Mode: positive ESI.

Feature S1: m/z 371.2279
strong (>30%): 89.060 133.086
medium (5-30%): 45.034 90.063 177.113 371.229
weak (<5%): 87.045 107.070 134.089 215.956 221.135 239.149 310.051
Ion formula C16H35O9+; adduct and structure open. Confidence 0.99. It comes off at 235 s.
Fragment ions: 371.229 precursor; 177.113 C8H17O4+ (C8H18O5 lost); 133.086 C6H13O3+; 107.070 C4H11O3+; 89.060 C4H9O2+; 87.045 C4H7O2+; 45.034 C2H5O+

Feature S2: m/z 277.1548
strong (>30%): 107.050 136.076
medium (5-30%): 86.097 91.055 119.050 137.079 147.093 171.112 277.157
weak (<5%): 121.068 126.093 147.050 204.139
Neutral formula C15H20N2O3 ([M+H]+); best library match Cyclo(Tyr-Leu), SMILES CC(C)CC1NC(=O)C(Cc2ccc(O)cc2)NC1=O. A positional isomer or stereoisomer could give the same spectrum. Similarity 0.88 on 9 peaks. It comes off at 235 s.
Fragment ions: 277.157 precursor; 204.139 C13H18NO+ (C2H3NO2 lost); 136.076 C8H10NO+ (C7H11NO2 lost); 119.050 C8H7O+ (C7H14N2O2 lost); 107.050 C7H7O+ (C8H14N2O2 lost); 91.055 C7H7+ (C8H14N2O3 lost); 86.097 C5H12N+ (C10H9NO3 lost)

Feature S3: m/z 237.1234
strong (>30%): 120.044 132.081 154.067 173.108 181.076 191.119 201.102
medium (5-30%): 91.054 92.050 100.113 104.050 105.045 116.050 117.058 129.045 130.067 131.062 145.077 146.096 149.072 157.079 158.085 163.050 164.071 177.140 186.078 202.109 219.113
Ion C12H17N2O3+, likely [M+H]+ of C12H16N2O3; structure open. Confidence 0.89. It comes off at 236 s.
Fragment ions: 219.113 C12H15N2O2+ (H2O lost); 201.102 C12H13N2O+ (2 H2O lost); 191.119 C11H15N2O+ (CH2O2 lost); 173.108 C11H13N2+ (CH2O2 + H2O lost); 164.071 C9H10NO2+ (C3H7NO lost); 158.085 C10H10N2+•; 154.067 C11H8N+ (CH9NO3 lost); 149.072 C8H9N2O+ (C4H8O2 lost); 146.096 C10H12N+ (C2H5NO3 lost); 145.077 C9H9N2+ (C3H8O3 lost); 132.081 C9H10N+ (C3H7NO3 lost); 131.062 C8H7N2+ (C4H10O3 lost); 129.045 C8H5N2+ (C4H12O3 lost); 120.044 C7H6NO+ (C5H11NO2 lost); 117.058 C8H7N+•; 116.050 C8H6N+ (C4H11NO3 lost); 105.045 C6H5N2+ (C6H12O3 lost); 104.050 C7H6N+ (C5H11NO3 lost); 100.113 C6H14N+ (C6H3NO3 lost); 92.050 C6H6N+ (C6H11NO3 lost); 91.054 C7H7+ (C5H10N2O3 lost)

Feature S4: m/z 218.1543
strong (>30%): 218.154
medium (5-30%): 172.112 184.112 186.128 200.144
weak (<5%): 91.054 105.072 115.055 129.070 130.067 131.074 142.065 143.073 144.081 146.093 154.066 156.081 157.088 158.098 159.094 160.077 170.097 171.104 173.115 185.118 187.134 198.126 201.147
Ion C14H20NO+, likely [M+H]+ of C14H19NO; structure open. Confidence 0.86. It comes off at 237 s.
Fragment ions: 218.154 precursor; 200.144 C14H18N+ (H2O lost); 186.128 C13H16N+ (CH4O lost); 184.112 C13H14N+ (CH6O lost); 172.112 C12H14N+ (C2H6O lost); 170.097 C12H12N+ (C2H8O lost); 157.088 C11H11N+•; 156.081 C11H10N+ (C3H10O lost); 144.081 C10H10N+ (C4H10O lost); 143.073 C10H9N+•

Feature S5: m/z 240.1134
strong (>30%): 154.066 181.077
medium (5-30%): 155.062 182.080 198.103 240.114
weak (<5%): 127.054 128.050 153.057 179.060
Ion C14H14N3O+, likely [M+H]+ of C14H13N3O; structure open. Confidence 0.99. It comes off at 237 s.
Fragment ions: 240.114 precursor; 198.103 C12H12N3+ (C2H2O lost); 181.077 C12H9N2+ (C2H5NO lost); 154.066 C11H8N+ (C3H6N2O lost)
Ranked candidates for C14H13N3O [M+H]+: CC(=O)NCc1nccc2c1[nH]c1ccccc12 (in silico): 0.17; N-[3-(5-cyano-1H-indol-3-yl)prop-2-enyl]acetamide, CC(=O)NCC=Cc1c[nH]c2ccc(C#N)cc12: 0.04; something else: 0.79

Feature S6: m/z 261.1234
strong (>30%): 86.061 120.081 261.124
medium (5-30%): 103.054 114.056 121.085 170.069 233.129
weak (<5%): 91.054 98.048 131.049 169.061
Ion formula C14H17N2O3+; adduct and structure open. Confidence 1.00. It comes off at 239 s.
Fragment ions: 261.124 precursor; 233.129 C13H17N2O2+ (CO lost); 170.069 C7H10N2O3+•; 120.081 C8H10N+ (C6H7NO3 lost); 114.056 C5H8NO2+ (C9H9NO lost); 103.054 C8H7+ (C6H10N2O3 lost); 86.061 C4H8NO+ (C10H9NO2 lost)

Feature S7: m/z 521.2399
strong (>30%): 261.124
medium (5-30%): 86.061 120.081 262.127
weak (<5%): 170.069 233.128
Ion formula C28H33N4O6+; adduct and structure open. Likely class: Carboxylic acids and derivatives. Confidence 1.00. It comes off at 239 s.
Fragment ions: 261.124 C14H17N2O3+; 120.081 C8H10N+; 86.061 C4H8NO+

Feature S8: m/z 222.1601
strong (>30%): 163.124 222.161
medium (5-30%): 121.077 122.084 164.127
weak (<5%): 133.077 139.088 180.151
Ion C12H20N3O+, likely [M+H]+ of C12H19N3O; structure open. Confidence 0.97. It comes off at 241 s.
Fragment ions: 222.161 precursor; 163.124 C10H15N2+ (C2H5NO lost); 122.084 C7H10N2+•; 121.077 C7H9N2+ (C5H11NO lost)

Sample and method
Sample origin: Streptomyces sp. BRA-346
MS platform: ESI-qQTOF Impact II
Study design: Streptomyces sp. BRA-346 was cultured in A1 medium with or without chemical elicitors to induce epoxyketone peptide production. Crude ethyl acetate extracts and 50% methanol C8 fractions were compared by UPLC-MS/MS and molecular networking.
Treatment: ampicillin
Medium: A1 medium
Dose: 100 ug/ml
Study: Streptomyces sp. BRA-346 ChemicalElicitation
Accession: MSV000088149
